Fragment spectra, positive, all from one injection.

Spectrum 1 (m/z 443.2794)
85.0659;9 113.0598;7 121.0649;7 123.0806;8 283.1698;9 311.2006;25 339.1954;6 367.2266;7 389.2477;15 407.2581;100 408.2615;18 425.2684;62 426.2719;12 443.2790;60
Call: Ion formula C27H39O5+; adduct and structure open. Retention 263 s.
Fragment ions: m/z 113.0598 C6H9O2+; m/z 121.0649 C8H9O+; m/z 123.0806 C8H11O+; m/z 283.1698 C19H23O2+ loss of C8H16O3; m/z 311.2006 C21H27O2+ loss of C6H12O3; m/z 339.1954 C22H27O3+ loss of C5H12O2; m/z 367.2266 C24H31O3+ loss of C3H8O2; m/z 389.2477 C27H33O2+ loss of 3 H2O; m/z 407.2581 C27H35O3+ loss of 2 H2O; m/z 425.2684 C27H37O4+ loss of H2O; m/z 443.2790 precursor

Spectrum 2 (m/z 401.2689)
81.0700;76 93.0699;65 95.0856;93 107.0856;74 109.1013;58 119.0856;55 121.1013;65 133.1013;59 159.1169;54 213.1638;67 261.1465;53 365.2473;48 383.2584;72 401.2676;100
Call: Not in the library, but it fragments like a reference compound (COC(=O)C1(C)CCC2(C)CCC3(C)C(=C2C1)CC(=O)C1C2(C)CCC(O)C(C)(C)C2CCC13C) offset by -84.0939 = -C6H12. Formula C25H36O4, [M+H]+. The formula is firmer than the structure. Retention 263 s.
Fragment ions: m/z 81.0700 C6H9+; m/z 93.0699 C7H9+; m/z 95.0856 C7H11+; m/z 107.0856 C8H11+; m/z 109.1013 C8H13+; m/z 119.0856 C9H11+; m/z 133.1013 C10H13+; m/z 159.1169 C12H15+; m/z 213.1638 C16H21+ loss of C9H16O4; m/z 401.2676 precursor

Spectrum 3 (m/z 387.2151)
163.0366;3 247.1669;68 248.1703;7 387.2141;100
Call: Ion C21H32NaO5+, likely [M+Na]+ of C21H32O5; structure open. Retention 267 s.
Structure candidates for C21H32O5 [M+Na]+, most likely first: Talarolutin B, CC1CC(=O)C2=C(O1)OC1(C)CCC3C(C)(C)C(O)CC(O)C3(C)C1C2 (21%); Tricycloalternarene 6a, CC(CCC(O)C(C)(C)O)C1=CCC2(C)OC3=C(CC12)C(=O)CCC3O (11%); Tricycloalternarene E, CC(CO)CCCC(C)C1=CCC2(C)OC3=C(CC12O)C(=O)C(O)CC3 (11%); Tricycloalternarene 6b, CC(CCC(O)C(C)(C)O)C1=CCC2(C)OC3=C(CC12)C(=O)C(O)CC3 (8%); none of these (49%)
Fragment ions: m/z 163.0366 C7H8NaO3+; m/z 247.1669 C14H24NaO2+ loss of C7H8O3; m/z 387.2141 precursor

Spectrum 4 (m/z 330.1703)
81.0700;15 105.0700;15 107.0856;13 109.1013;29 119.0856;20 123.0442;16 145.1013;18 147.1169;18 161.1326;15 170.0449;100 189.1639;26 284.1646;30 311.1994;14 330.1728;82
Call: Unassigned. Retention 268 s.

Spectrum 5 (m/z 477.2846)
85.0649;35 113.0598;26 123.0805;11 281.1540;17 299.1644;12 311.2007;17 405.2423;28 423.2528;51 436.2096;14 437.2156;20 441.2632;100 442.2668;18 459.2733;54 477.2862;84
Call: Ion formula C27H41O7+; adduct and structure open. Retention 270 s.
Fragment ions: m/z 85.0649 C5H9O+; m/z 113.0598 C6H9O2+; m/z 123.0805 C8H11O+; m/z 299.1644 C19H23O3+ loss of C8H18O4; m/z 311.2007 C21H27O2+ loss of C6H14O5; m/z 405.2423 C27H33O3+ loss of H8O4; m/z 423.2528 C27H35O4+ loss of 3 H2O; m/z 441.2632 C27H37O5+ loss of 2 H2O; m/z 459.2733 C27H39O6+ loss of H2O; m/z 477.2862 precursor

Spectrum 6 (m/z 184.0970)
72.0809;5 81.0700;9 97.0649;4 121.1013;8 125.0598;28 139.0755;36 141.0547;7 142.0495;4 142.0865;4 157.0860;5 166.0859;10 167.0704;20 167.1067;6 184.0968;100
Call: Ion formula C9H14NO3+; adduct and structure open. Retention 271 s.
Fragment ions: m/z 72.0809 C4H10N+ loss of C5H4O3; m/z 81.0700 C6H9+ loss of C3H5NO3; m/z 97.0649 C6H9O+ loss of C3H5NO2; m/z 125.0598 C7H9O2+ loss of C2H5NO; m/z 139.0755 C8H11O2+ loss of CH3NO; m/z 141.0547 C7H9O3+ loss of C2H5N; m/z 142.0495 C6H8NO3+ loss of C3H6; m/z 142.0865 C7H12NO2+ loss of C2H2O; m/z 157.0860 C8H13O3+ loss of HCN; m/z 166.0859 C9H12NO2+ loss of H2O; m/z 167.0704 C9H11O3+ loss of NH3; m/z 184.0968 precursor

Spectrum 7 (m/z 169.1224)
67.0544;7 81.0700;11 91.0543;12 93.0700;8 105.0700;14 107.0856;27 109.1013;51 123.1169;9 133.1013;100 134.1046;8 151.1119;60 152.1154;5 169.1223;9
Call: Ion formula C10H17O2+; adduct and structure open. Retention 272 s.
Fragment ions: m/z 67.0544 C5H7+ loss of C5H10O2; m/z 81.0700 C6H9+ loss of C4H8O2; m/z 91.0543 C7H7+ loss of C3H10O2; m/z 93.0700 C7H9+ loss of C3H8O2; m/z 105.0700 C8H9+ loss of C2H8O2; m/z 107.0856 C8H11+ loss of C2H6O2; m/z 109.1013 C8H13+ loss of C2H4O2; m/z 123.1169 C9H15+ loss of CH2O2; m/z 133.1013 C10H13+ loss of 2 H2O; m/z 151.1119 C10H15O+ loss of H2O; m/z 169.1223 precursor

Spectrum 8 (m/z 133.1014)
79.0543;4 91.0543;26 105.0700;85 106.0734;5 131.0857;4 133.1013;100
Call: Ion formula C10H13+; adduct and structure open. Retention 272 s.
Fragment ions: m/z 79.0543 C6H7+ loss of C4H6; m/z 91.0543 C7H7+ loss of C3H6; m/z 105.0700 C8H9+ loss of C2H4; m/z 133.1013 precursor

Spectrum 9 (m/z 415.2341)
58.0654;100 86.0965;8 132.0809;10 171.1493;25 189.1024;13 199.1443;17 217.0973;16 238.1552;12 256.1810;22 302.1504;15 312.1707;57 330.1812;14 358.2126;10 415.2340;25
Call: C22H30N4O4, seen as [M+H]+. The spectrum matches Tentoxin, c1cccc(C=C2C(=O)NCC(=O)N(C)C(C)C(=O)NC(CC(C)C)C(=O)N2C)c1 (MSI level 2). Regioisomers cannot be ruled out by MS2. Retention 272 s.
Fragment ions: m/z 58.0654 C3H8N+; m/z 86.0965 C5H12N+; m/z 132.0809 C9H10N+; m/z 171.1493 C9H19N2O+; m/z 189.1024 C11H13N2O+; m/z 199.1443 C10H19N2O2+; m/z 217.0973 C12H13N2O2+ loss of C10H18N2O2; m/z 238.1552 C12H20N3O2+ loss of C10H11NO2; m/z 256.1810 C16H22N3+ loss of C6H9NO4; m/z 302.1504 C16H20N3O3+ loss of C6H11NO; m/z 312.1707 C18H22N3O2+ loss of C4H9NO2; m/z 330.1812 C18H24N3O3+ loss of C4H7NO; m/z 358.2126 C20H28N3O3+ loss of C2H3NO; m/z 415.2340 precursor

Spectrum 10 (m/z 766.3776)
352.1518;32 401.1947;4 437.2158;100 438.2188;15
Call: Unassigned. Retention 273 s.

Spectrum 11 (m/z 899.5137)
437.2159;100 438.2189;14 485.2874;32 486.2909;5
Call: Unknown. Retention 275 s.

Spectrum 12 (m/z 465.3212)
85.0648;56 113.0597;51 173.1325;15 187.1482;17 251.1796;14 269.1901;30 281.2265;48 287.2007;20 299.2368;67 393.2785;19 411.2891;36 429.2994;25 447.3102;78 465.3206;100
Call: Ion formula C27H45O6+; adduct and structure open. Likely class: Steroids and steroid derivatives. Retention 275 s.
Fragment ions: m/z 85.0648 C5H9O+; m/z 113.0597 C6H9O2+; m/z 173.1325 C13H17+; m/z 187.1482 C14H19+; m/z 251.1796 C19H23+; m/z 287.2007 C19H27O2+ loss of C8H18O4; m/z 299.2368 C21H31O+ loss of C6H14O5; m/z 393.2785 C27H37O2+ loss of H8O4; m/z 411.2891 C27H39O3+ loss of 3 H2O; m/z 429.2994 C27H41O4+ loss of 2 H2O; m/z 447.3102 C27H43O5+ loss of H2O; m/z 465.3206 precursor

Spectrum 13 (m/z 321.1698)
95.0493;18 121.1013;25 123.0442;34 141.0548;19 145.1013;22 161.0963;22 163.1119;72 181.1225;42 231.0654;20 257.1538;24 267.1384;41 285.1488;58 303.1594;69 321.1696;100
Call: Ion C18H25O5+, likely [M+H]+ of C18H24O5; structure open. Retention 279 s.
Structure candidates for C18H24O5 [M+H]+, most likely first: CC12CCC3C(CCC4(O)C(O)C(=O)C=CC34O)C1CCC2=O (4%); Tricycloalternarene L, CC(CCC(=O)O)C1=CCC2(C)OC3=C(CC12)C(=O)CCC3O (3%); Tricycloalternarene a, CC(CCC(=O)O)C1=CCC2(C)OC3=C(CC12)C(=O)C(O)CC3 (3%); none of these (90%)
Fragment ions: m/z 95.0493 C6H7O+; m/z 123.0442 C7H7O2+ loss of C11H18O3; m/z 141.0548 C7H9O3+ loss of C11H16O2; m/z 145.1013 C11H13+ loss of C7H12O5; m/z 161.0963 C11H13O+ loss of C7H12O4; m/z 163.1119 C11H15O+ loss of C7H10O4; m/z 181.1225 C11H17O2+ loss of C7H8O3; m/z 257.1538 C17H21O2+ loss of CH2O2 + H2O; m/z 267.1384 C18H19O2+ loss of 3 H2O; m/z 285.1488 C18H21O3+ loss of 2 H2O; m/z 303.1594 C18H23O4+ loss of H2O; m/z 321.1696 precursor

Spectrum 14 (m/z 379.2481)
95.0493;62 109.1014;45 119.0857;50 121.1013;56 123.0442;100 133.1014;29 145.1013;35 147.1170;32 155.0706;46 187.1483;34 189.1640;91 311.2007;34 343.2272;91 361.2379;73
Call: Ion formula C22H35O5+; adduct and structure open. Retention 279 s.
Fragment ions: m/z 95.0493 C6H7O+; m/z 109.1014 C8H13+; m/z 119.0857 C9H11+; m/z 123.0442 C7H7O2+; m/z 133.1014 C10H13+; m/z 145.1013 C11H13+; m/z 147.1170 C11H15+; m/z 155.0706 C8H11O3+; m/z 187.1483 C14H19+ loss of C8H16O5; m/z 189.1640 C14H21+ loss of C8H14O5; m/z 311.2007 C21H27O2+ loss of CH8O3; m/z 343.2272 C22H31O3+ loss of 2 H2O; m/z 361.2379 C22H33O4+ loss of H2O

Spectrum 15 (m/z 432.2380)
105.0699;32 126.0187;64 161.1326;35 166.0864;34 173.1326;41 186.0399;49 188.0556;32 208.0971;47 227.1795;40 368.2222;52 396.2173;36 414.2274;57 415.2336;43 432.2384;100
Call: Ion C24H34NO6+, likely [M+H]+ of C24H33NO6; structure open. Retention 280 s.
Fragment ions: m/z 105.0699 C8H9+; m/z 126.0187 C5H4NO3+; m/z 161.1326 C12H17+; m/z 166.0864 C9H12NO2+; m/z 173.1326 C13H17+; m/z 186.0399 C7H8NO5+; m/z 188.0556 C7H10NO5+; m/z 208.0971 C11H14NO3+; m/z 227.1795 C17H23+; m/z 368.2222 C23H30NO3+ loss of CH2O2 + H2O; m/z 396.2173 C24H30NO4+ loss of 2 H2O; m/z 414.2274 C24H32NO5+ loss of H2O; m/z 432.2384 precursor

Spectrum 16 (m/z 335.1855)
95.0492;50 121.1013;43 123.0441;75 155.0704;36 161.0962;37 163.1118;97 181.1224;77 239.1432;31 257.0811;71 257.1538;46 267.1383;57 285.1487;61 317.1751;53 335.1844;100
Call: Ion formula C19H27O5+; adduct and structure open. Retention 280 s.
Fragment ions: m/z 95.0492 C6H7O+; m/z 123.0441 C7H7O2+; m/z 155.0704 C8H11O3+ loss of C11H16O2; m/z 161.0962 C11H13O+ loss of C8H14O4; m/z 163.1118 C11H15O+ loss of C8H12O4; m/z 181.1224 C11H17O2+ loss of C8H10O3; m/z 239.1432 C17H19O+ loss of C2H8O4; m/z 257.1538 C17H21O2+ loss of C2H6O3; m/z 267.1383 C18H19O2+ loss of CH8O3; m/z 285.1487 C18H21O3+ loss of CH6O2; m/z 317.1751 C19H25O4+ loss of H2O; m/z 335.1844 precursor

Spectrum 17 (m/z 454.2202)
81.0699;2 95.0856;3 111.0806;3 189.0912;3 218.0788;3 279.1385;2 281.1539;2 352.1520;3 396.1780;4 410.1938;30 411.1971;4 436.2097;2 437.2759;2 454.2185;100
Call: Ion C24H33NNaO6+, likely [M+Na]+ of C24H33NO6; structure open. Retention 280 s.
Fragment ions: m/z 81.0699 C6H9+; m/z 95.0856 C7H11+; m/z 111.0806 C7H11O+; m/z 189.0912 C12H13O2+; m/z 218.0788 C10H13NNaO3+; m/z 279.1385 C19H19O2+ loss of C5H14NNaO4; m/z 281.1539 C19H21O2+ loss of C5H12NNaO4; m/z 352.1520 C19H23NNaO4+ loss of C5H10O2; m/z 396.1780 C21H27NNaO5+ loss of C3H6O; m/z 410.1938 C22H29NNaO5+ loss of C2H4O; m/z 436.2097 C24H31NNaO5+ loss of H2O; m/z 454.2185 precursor

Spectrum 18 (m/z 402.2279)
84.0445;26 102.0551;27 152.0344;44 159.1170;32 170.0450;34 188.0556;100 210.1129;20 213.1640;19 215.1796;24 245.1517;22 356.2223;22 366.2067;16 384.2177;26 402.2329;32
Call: Ion formula C23H32NO5+; adduct and structure open. Retention 283 s.
Fragment ions: m/z 84.0445 C4H6NO+; m/z 102.0551 C4H8NO2+; m/z 152.0344 C7H6NO3+; m/z 159.1170 C12H15+; m/z 170.0450 C7H8NO4+; m/z 188.0556 C7H10NO5+; m/z 210.1129 C11H16NO3+ loss of C12H16O2; m/z 213.1640 C16H21+ loss of C7H11NO5; m/z 215.1796 C16H23+ loss of C7H9NO5; m/z 356.2223 C22H30NO3+ loss of CH2O2; m/z 366.2067 C23H28NO3+ loss of 2 H2O; m/z 384.2177 C23H30NO4+ loss of H2O

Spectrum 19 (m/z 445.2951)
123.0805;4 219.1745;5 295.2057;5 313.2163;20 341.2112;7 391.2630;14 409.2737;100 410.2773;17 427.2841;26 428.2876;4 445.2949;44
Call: Ion C27H41O5+, likely [M+H]+ of C27H40O5; structure open. Retention 284 s.
Fragment ions: m/z 123.0805 C8H11O+; m/z 219.1745 C15H23O+; m/z 295.2057 C21H27O+ loss of C6H14O4; m/z 313.2163 C21H29O2+ loss of C6H12O3; m/z 341.2112 C22H29O3+ loss of C5H12O2; m/z 391.2630 C27H35O2+ loss of 3 H2O; m/z 409.2737 C27H37O3+ loss of 2 H2O; m/z 427.2841 C27H39O4+ loss of H2O; m/z 445.2949 precursor

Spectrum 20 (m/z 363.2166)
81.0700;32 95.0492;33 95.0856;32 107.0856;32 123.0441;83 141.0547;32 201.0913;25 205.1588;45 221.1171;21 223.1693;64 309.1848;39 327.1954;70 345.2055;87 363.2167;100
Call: Ion C21H31O5+, likely [M+H]+ of C21H30O5; structure open. Likely class: Prenol lipids. Retention 286 s.
Structure candidates for C21H30O5 [M+H]+, most likely first: Tricycloalternarene K, CC(CCCC(C)C1=CCC2(C)OC3=C(CC12)C(=O)CCC3O)C(=O)O (8%); CC(CCCC(C)C1=CCC2(C)OC3=C(CC12)C(=O)C(O)CC3)C(=O)O (4%); CC(C=O)=CCCC(C)C1=CCC(C)(O)C1CC1=C(O)CCC(O)C1=O (3%); none of these (85%)
Fragment ions: m/z 81.0700 C6H9+; m/z 95.0492 C6H7O+; m/z 95.0856 C7H11+; m/z 107.0856 C8H11+; m/z 123.0441 C7H7O2+; m/z 141.0547 C7H9O3+; m/z 201.0913 C13H13O2+ loss of C8H18O3; m/z 205.1588 C14H21O+ loss of C7H10O4; m/z 221.1171 C13H17O3+ loss of C8H14O2; m/z 223.1693 C14H23O2+ loss of C7H8O3; m/z 309.1848 C21H25O2+ loss of 3 H2O; m/z 327.1954 C21H27O3+ loss of 2 H2O; m/z 345.2055 C21H29O4+ loss of H2O; m/z 363.2167 precursor

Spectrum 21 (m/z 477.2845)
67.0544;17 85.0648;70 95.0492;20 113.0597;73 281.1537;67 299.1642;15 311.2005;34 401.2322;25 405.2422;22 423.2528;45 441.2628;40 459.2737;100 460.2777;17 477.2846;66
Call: Ion formula C27H41O7+; adduct and structure open. Retention 287 s.
Fragment ions: m/z 67.0544 C5H7+; m/z 85.0648 C5H9O+; m/z 95.0492 C6H7O+; m/z 113.0597 C6H9O2+; m/z 299.1642 C19H23O3+ loss of C8H18O4; m/z 311.2005 C21H27O2+ loss of C6H14O5; m/z 401.2322 C24H33O5+ loss of C3H8O2; m/z 405.2422 C27H33O3+ loss of H8O4; m/z 423.2528 C27H35O4+ loss of 3 H2O; m/z 441.2628 C27H37O5+ loss of 2 H2O; m/z 459.2737 C27H39O6+ loss of H2O; m/z 477.2846 precursor

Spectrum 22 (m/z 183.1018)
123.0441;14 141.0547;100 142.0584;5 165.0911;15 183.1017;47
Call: Ion C10H15O3+, likely [M+H]+ of C10H14O3; structure open. Retention 289 s.
Structure candidates for C10H14O3 [M+H]+, most likely first: CC1CCC2=C(CC(O)CC2=O)O1 (in silico) (6%); CC1CCC2=C(O1)C(O)CCC2=O (in silico) (6%); CC(C)C1CC2=C(OCCO2)C1=O (3%); Phomopone A, CC1CCC2=C(CCC(O)C2=O)O1 (3%); CC1CC(O)C2=C(CCCC2=O)O1 (in silico) (3%); none of these (79%)
Fragment ions: m/z 123.0441 C7H7O2+ loss of C3H8O; m/z 141.0547 C7H9O3+ loss of C3H6; m/z 165.0911 C10H13O2+ loss of H2O; m/z 183.1017 precursor

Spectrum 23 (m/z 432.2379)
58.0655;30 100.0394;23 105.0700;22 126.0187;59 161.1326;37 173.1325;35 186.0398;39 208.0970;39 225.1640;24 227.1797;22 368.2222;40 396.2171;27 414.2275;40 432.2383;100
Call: Ion C24H34NO6+, likely [M+H]+ of C24H33NO6; structure open. Retention 290 s.
Fragment ions: m/z 58.0655 C3H8N+; m/z 100.0394 C4H6NO2+; m/z 105.0700 C8H9+; m/z 126.0187 C5H4NO3+; m/z 161.1326 C12H17+; m/z 173.1325 C13H17+; m/z 186.0398 C7H8NO5+; m/z 208.0970 C11H14NO3+; m/z 225.1640 C17H21+; m/z 227.1797 C17H23+; m/z 368.2222 C23H30NO3+ loss of CH2O2 + H2O; m/z 396.2171 C24H30NO4+ loss of 2 H2O; m/z 414.2275 C24H32NO5+ loss of H2O; m/z 432.2383 precursor

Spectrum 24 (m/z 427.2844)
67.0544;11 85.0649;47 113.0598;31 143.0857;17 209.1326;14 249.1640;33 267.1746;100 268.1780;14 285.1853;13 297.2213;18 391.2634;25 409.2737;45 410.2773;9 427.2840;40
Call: Ion formula C27H39O4+; adduct and structure open. Likely class: Steroids and steroid derivatives. Retention 292 s.
Fragment ions: m/z 67.0544 C5H7+; m/z 85.0649 C5H9O+; m/z 113.0598 C6H9O2+; m/z 143.0857 C11H11+; m/z 209.1326 C16H17+; m/z 249.1640 C19H21+ loss of C8H18O4; m/z 267.1746 C19H23O+ loss of C8H16O3; m/z 285.1853 C19H25O2+ loss of C8H14O2; m/z 297.2213 C21H29O+ loss of C6H10O3; m/z 391.2634 C27H35O2+ loss of 2 H2O; m/z 409.2737 C27H37O3+ loss of H2O; m/z 427.2840 precursor

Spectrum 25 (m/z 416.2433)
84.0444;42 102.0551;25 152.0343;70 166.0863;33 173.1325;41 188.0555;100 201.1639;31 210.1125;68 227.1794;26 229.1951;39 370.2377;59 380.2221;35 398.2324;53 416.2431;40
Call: Ion formula C24H34NO5+; adduct and structure open. Retention 294 s.
Fragment ions: m/z 84.0444 C4H6NO+; m/z 102.0551 C4H8NO2+; m/z 152.0343 C7H6NO3+; m/z 166.0863 C9H12NO2+; m/z 173.1325 C13H17+; m/z 188.0555 C7H10NO5+; m/z 201.1639 C15H21+; m/z 210.1125 C11H16NO3+; m/z 227.1794 C17H23+ loss of C7H11NO5; m/z 229.1951 C17H25+ loss of C7H9NO5; m/z 370.2377 C23H32NO3+ loss of CH2O2; m/z 380.2221 C24H30NO3+ loss of 2 H2O; m/z 398.2324 C24H32NO4+ loss of H2O; m/z 416.2431 precursor

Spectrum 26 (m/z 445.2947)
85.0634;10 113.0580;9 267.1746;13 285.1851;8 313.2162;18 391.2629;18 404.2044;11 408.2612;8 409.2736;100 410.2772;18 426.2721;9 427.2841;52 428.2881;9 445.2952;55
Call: Ion formula C27H41O5+; adduct and structure open. Retention 295 s.
Fragment ions: m/z 267.1746 C19H23O+ loss of C8H18O4; m/z 285.1851 C19H25O2+ loss of C8H16O3; m/z 313.2162 C21H29O2+ loss of C6H12O3; m/z 391.2629 C27H35O2+ loss of 3 H2O; m/z 409.2736 C27H37O3+ loss of 2 H2O; m/z 427.2841 C27H39O4+ loss of H2O; m/z 445.2952 precursor

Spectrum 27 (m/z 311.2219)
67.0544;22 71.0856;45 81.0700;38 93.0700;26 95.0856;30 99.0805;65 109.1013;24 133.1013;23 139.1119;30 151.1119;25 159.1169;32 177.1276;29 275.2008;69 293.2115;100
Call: Ion formula C18H31O4+; adduct and structure open. Retention 296 s.
Fragment ions: m/z 67.0544 C5H7+; m/z 71.0856 C5H11+; m/z 81.0700 C6H9+; m/z 93.0700 C7H9+; m/z 95.0856 C7H11+; m/z 99.0805 C6H11O+; m/z 109.1013 C8H13+; m/z 133.1013 C10H13+ loss of C8H18O4; m/z 139.1119 C9H15O+ loss of C9H16O3; m/z 151.1119 C10H15O+ loss of C8H16O3; m/z 159.1169 C12H15+ loss of C6H16O4; m/z 177.1276 C12H17O+ loss of C6H14O3; m/z 275.2008 C18H27O2+ loss of 2 H2O; m/z 293.2115 C18H29O3+ loss of H2O

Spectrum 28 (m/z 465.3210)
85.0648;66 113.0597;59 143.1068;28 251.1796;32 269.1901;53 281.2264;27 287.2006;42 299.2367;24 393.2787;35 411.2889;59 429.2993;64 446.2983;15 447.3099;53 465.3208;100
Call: Ion formula C27H45O6+; adduct and structure open. Retention 299 s.
Fragment ions: m/z 85.0648 C5H9O+; m/z 113.0597 C6H9O2+; m/z 143.1068 C8H15O2+; m/z 251.1796 C19H23+; m/z 287.2006 C19H27O2+ loss of C8H18O4; m/z 299.2367 C21H31O+ loss of C6H14O5; m/z 393.2787 C27H37O2+ loss of H8O4; m/z 411.2889 C27H39O3+ loss of 3 H2O; m/z 429.2993 C27H41O4+ loss of 2 H2O; m/z 447.3099 C27H43O5+ loss of H2O; m/z 465.3208 precursor

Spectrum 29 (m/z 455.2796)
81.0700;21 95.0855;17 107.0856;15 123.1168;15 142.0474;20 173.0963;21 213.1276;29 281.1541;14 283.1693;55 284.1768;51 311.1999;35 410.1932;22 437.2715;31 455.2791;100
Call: Ion formula probably C28H39O5+. Retention 299 s.
Fragment ions: m/z 81.0700 C6H9+; m/z 95.0855 C7H11+; m/z 107.0856 C8H11+; m/z 123.1168 C9H15+; m/z 173.0963 C12H13O+; m/z 213.1276 C15H17O+; m/z 281.1541 C19H21O2+ loss of C9H18O3; m/z 283.1693 C19H23O2+ loss of C9H16O3; m/z 284.1768 C19H24O2+•; m/z 311.1999 C21H27O2+ loss of C7H12O3; m/z 455.2791 precursor

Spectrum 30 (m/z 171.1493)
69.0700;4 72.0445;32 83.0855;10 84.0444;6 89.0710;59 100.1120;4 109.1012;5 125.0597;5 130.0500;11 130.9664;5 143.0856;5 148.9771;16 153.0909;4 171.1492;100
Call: Ion C9H19N2O+, likely [M+H]+ of C9H18N2O; structure open. Retention 299 s.
Structure candidates for C9H18N2O [M+H]+, most likely first: 3-Cyclohexyl-1,1-dimethylurea, CN(C)C(=O)NC1CCCCC1 (14%); none of these (86%)
Fragment ions: m/z 69.0700 C5H9+ loss of C4H10N2O; m/z 72.0445 C3H6NO+ loss of C6H13N; m/z 83.0855 C6H11+ loss of C3H8N2O; m/z 84.0444 C4H6NO+ loss of C5H13N; m/z 89.0710 C3H9N2O+ loss of C6H10; m/z 100.1120 C6H14N+ loss of C3H5NO; m/z 109.1012 C8H13+ loss of CH6N2O; m/z 171.1492 precursor

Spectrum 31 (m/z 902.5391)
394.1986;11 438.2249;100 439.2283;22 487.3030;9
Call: No confident match or formula. Retention 300 s.

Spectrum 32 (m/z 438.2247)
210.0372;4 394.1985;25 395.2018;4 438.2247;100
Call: Ion C24H33NNaO5+, likely [M+Na]+ of C24H33NO5; structure open. Retention 302 s.
Fragment ions: m/z 210.0372 C7H9NNaO5+; m/z 394.1985 C22H29NNaO4+ loss of C2H4O; m/z 438.2247 precursor

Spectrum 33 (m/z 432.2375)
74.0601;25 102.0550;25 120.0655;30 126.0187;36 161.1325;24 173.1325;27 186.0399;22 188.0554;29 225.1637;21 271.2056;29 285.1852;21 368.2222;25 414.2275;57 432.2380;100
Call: Ion formula probably C24H34NO6+. Retention 302 s.
Fragment ions: m/z 74.0601 C3H8NO+; m/z 102.0550 C4H8NO2+; m/z 120.0655 C4H10NO3+; m/z 126.0187 C5H4NO3+; m/z 161.1325 C12H17+; m/z 173.1325 C13H17+; m/z 186.0399 C7H8NO5+; m/z 188.0554 C7H10NO5+; m/z 225.1637 C17H21+; m/z 271.2056 C19H27O+ loss of C5H7NO5; m/z 285.1852 C19H25O2+ loss of C5H9NO4; m/z 368.2222 C23H30NO3+ loss of CH2O2 + H2O; m/z 414.2275 C24H32NO5+ loss of H2O; m/z 432.2380 precursor

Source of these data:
Sample origin: Alternaria
Mass spectrometer: Q Exactive
Material: fungal culture extract
Extract: ethyl acetate
Time: 3 weeks
Method: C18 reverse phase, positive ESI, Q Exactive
Project: Chemical and Genetic Fungal Diversity
